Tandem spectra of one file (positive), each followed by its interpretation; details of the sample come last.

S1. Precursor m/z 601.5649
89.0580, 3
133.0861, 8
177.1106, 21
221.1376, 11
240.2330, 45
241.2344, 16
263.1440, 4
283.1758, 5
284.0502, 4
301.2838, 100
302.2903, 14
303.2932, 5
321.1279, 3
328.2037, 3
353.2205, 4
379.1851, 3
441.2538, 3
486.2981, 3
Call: Composition C34H73N4O4+; not identified further. RT 4.8 min.
Fragment ions: 240.2330 C15H30NO+; 301.2838 C17H37N2O2+

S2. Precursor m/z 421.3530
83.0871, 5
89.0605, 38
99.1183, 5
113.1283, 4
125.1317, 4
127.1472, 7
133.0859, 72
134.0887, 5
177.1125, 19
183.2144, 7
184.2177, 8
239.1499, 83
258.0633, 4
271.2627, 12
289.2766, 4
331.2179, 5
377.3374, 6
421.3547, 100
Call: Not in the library, but it fragments like Laureth-5 (CCCCCCCCCCCCOCCOCCOCCOCCOCCO) offset by +14.0157 = +CH2. Ion C23H49O6+, neutral C23H48O6. The formula is firmer than the structure. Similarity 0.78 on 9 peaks. RT 6.9 min.
Fragment ions: 125.1317 C9H17+; 127.1472 C9H19+; 239.1499 C10H23O6+; 421.3547 precursor

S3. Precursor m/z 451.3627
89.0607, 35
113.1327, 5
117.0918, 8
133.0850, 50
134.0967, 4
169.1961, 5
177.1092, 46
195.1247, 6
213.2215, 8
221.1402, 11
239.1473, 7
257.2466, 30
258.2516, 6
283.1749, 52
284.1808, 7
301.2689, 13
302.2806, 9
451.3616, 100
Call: Likely formula C24H50O7 ([M+H]+, ion C24H51O7+). Class: Organooxygen compounds. RT 6.6 min.
Ranked candidates for C24H50O7 [M+H]+: 0.46 Hexaethylene glycol monododecyl ether, CCCCCCCCCCCCOCCOCCOCCOCCOCCOCCO; 0.54 not listed
Fragment ions: 113.1327 C8H17+; 117.0918 C6H13O2+; 169.1961 C12H25+; 213.2215 C14H29O+; 239.1473 C10H23O6+; 257.2466 C16H33O2+; 283.1749 C12H27O7+; 451.3616 precursor

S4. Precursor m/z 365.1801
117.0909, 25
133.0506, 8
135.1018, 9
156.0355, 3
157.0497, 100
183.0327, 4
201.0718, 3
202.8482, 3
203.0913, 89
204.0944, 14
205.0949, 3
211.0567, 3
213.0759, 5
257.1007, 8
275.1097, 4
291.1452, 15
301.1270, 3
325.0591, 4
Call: Likely formula C16H28O9 ([M+H]+, ion C16H29O9+). RT 4.0 min.
Ranked candidates for C16H28O9 [M+H]+: 0.19 CCOCCOCCOC(=O)CC(O)(CC(=O)OCC)C(=O)OCC (in silico); 0.81 not listed
Fragment ions: 117.0909 C6H13O2+; 133.0506 C5H9O4+; 135.1018 C6H15O3+; 157.0497 C7H9O4+; 203.0913 C9H15O5+; 291.1452 C13H23O7+ loss of C3H6O2

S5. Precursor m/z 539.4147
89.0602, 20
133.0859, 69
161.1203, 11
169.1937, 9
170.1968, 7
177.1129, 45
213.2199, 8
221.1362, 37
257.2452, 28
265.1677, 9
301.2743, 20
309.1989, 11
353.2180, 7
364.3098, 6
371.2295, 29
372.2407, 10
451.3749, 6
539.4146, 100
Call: Likely formula C28H58O9 ([M+H]+, ion C28H59O9+). RT 6.6 min.
Ranked candidates for C28H58O9 [M+H]+: 0.50 Octaethylene glycol monododecyl ether, CCCCCCCCCCCCOCCOCCOCCOCCOCCOCCOCCOCCO; 0.50 not listed
Fragment ions: 89.0602 C4H9O2+; 133.0859 C6H13O3+; 177.1129 C8H17O4+; 213.2199 C14H29O+; 301.2743 C18H37O3+; 353.2180 C16H33O8+; 371.2295 C16H35O9+; 539.4146 precursor

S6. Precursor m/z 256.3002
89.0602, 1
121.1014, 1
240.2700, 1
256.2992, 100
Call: Composition C17H38N+; not identified further. RT 5.6 min.
Fragment ions: 240.2700 C16H34N+ loss of CH4; 256.2992 precursor

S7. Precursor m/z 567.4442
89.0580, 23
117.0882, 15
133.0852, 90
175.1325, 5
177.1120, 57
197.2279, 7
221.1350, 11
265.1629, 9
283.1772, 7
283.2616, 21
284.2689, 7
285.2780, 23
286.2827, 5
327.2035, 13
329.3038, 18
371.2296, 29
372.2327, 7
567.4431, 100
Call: Likely formula C30H62O9 ([M+H]+, ion C30H63O9+). RT 7.2 min.
Ranked candidates for C30H62O9 [M+H]+: 0.49 CCCCCCCCCCCCCCOCCOCCOCCOCCOCCOCCOCCOCCO; 0.51 not listed
Fragment ions: 133.0852 C6H13O3+; 175.1325 C9H19O3+; 177.1120 C8H17O4+; 197.2279 C14H29+; 265.1629 C12H25O6+; 283.1772 C12H27O7+; 283.2616 C18H35O2+; 285.2780 C18H37O2+; 327.2035 C14H31O8+; 329.3038 C20H41O3+; 371.2296 C16H35O9+; 567.4431 precursor

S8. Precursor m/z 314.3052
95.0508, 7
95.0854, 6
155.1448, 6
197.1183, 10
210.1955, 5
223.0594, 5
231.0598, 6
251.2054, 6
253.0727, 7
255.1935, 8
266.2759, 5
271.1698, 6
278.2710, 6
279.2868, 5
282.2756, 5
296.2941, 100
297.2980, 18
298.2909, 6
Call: Likely formula C19H39NO2 ([M+H]+, ion C19H40NO2+). RT 5.7 min.
Fragment ions: 95.0854 C7H11+; 296.2941 C19H38NO+ loss of H2O

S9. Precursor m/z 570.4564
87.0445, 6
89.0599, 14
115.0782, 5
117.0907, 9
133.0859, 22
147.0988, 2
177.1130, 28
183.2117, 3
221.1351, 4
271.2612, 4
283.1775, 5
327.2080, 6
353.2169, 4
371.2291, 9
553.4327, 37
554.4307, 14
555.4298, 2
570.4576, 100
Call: Composition C29H64NO9+; not identified further. Class: Organooxygen compounds. RT 6.9 min.
Fragment ions: 87.0445 C4H7O2+; 89.0599 C4H9O2+; 117.0907 C6H13O2+; 133.0859 C6H13O3+; 177.1130 C8H17O4+; 183.2117 C13H27+; 271.2612 C17H35O2+; 371.2291 C16H35O9+; 553.4327 C29H61O9+ loss of NH3; 554.4307 C28H60NO9+ loss of CH4; 570.4576 precursor

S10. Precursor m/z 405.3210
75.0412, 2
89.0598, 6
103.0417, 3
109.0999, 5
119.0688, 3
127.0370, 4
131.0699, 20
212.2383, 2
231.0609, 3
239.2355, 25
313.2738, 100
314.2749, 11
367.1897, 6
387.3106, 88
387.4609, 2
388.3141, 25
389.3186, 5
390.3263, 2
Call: Likely formula C22H44O6 ([M+H]+, ion C22H45O6+). RT 6.8 min.
Ranked candidates for C22H44O6 [M+H]+: 0.45 [3-(2,3-dihydroxypropoxy)-2-hydroxypropyl] hexadecanoate, CCCCCCCCCCCCCCCC(=O)OCC(O)COCC(O)CO; 0.55 not listed
Fragment ions: 131.0699 C6H11O3+; 239.2355 C16H31O+; 313.2738 C19H37O3+ loss of C3H8O3; 387.3106 C22H43O5+ loss of H2O

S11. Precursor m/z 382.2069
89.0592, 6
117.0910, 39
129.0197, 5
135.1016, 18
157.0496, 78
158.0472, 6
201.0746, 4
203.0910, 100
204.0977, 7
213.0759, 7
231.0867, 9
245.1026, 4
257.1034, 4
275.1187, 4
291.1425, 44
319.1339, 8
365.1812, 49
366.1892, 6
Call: Likely formula C16H28O9 ([M+NH4]+, ion C16H32NO9+). Class: Carboxylic acids and derivatives. RT 4.0 min.
Fragment ions: 89.0592 C4H9O2+; 117.0910 C6H13O2+; 135.1016 C6H15O3+; 157.0496 C7H9O4+; 203.0910 C9H15O5+; 291.1425 C13H23O7+ loss of C3H9NO2; 365.1812 C16H29O9+ loss of NH3

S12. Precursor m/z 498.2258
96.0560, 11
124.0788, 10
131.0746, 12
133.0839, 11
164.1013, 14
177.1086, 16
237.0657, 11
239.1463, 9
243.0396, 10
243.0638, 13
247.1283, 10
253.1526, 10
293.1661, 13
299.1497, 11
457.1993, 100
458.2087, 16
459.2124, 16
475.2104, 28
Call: Unassigned. RT 4.3 min.

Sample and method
Organism or sample type: Homo sapiens
MS platform: maXis
Preparation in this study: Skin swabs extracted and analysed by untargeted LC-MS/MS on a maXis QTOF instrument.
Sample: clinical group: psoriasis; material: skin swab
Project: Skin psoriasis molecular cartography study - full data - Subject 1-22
Tags: Skin, Psoriasis
Accession: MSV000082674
